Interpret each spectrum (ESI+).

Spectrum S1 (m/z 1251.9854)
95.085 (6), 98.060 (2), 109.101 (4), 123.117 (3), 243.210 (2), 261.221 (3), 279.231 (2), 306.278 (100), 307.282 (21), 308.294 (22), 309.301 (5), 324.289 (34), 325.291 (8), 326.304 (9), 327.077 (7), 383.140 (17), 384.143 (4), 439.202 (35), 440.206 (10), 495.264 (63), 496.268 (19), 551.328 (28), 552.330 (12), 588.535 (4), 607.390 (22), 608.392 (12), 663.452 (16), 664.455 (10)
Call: No annotation. Retention 11.4 min.

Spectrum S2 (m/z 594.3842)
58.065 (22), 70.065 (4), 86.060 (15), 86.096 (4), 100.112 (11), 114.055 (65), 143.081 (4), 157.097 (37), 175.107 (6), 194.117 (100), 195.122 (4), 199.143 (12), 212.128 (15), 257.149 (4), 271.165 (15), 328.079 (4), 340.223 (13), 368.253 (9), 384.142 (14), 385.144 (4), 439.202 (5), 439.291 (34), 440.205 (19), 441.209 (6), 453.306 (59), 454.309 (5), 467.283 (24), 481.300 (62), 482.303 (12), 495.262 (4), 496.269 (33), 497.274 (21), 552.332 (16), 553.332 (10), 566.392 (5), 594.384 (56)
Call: C30H52N5O7+; most likely C30H51N5O7 as [M+H]+. No structure assigned. Class: Peptidomimetics. Retention 11.4 min.
Peak assignments: 58.065 C3H8N+; 86.060 C4H8NO+; 86.096 C5H12N+; 100.112 C6H14N+; 114.055 C5H8NO2+; 157.097 C7H13N2O2+; 175.107 C7H15N2O3+; 194.117 C11H16NO2+; 199.143 C10H19N2O2+; 212.128 C11H18NO3+; 271.165 C13H23N2O4+; 340.223 C17H30N3O4+; 368.253 C19H34N3O4+; 439.291 C22H39N4O5+ (loss of C8H13NO2); 453.306 C23H41N4O5+ (loss of C7H11NO2); 481.300 C24H41N4O6+ (loss of C6H11NO); 566.392 C29H52N5O6+ (loss of CO); 594.384 C30H52N5O7+ precursor

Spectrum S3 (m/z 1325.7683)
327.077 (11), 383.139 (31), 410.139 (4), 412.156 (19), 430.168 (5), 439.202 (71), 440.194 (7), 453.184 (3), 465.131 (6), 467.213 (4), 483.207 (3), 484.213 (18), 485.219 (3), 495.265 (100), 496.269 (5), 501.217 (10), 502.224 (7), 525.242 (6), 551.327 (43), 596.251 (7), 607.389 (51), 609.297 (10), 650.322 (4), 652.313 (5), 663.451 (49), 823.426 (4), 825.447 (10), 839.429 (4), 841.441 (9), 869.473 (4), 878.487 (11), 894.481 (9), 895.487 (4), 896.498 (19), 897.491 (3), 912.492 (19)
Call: No annotation. Retention 11.4 min.

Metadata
Sample origin: Alternaria
Instrument: Q Exactive
Preparation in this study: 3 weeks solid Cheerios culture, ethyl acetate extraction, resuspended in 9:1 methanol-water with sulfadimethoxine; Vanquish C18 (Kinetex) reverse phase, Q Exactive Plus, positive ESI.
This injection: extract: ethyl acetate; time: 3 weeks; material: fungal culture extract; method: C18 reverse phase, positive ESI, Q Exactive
Dataset: Chemical and Genetic Fungal Diversity
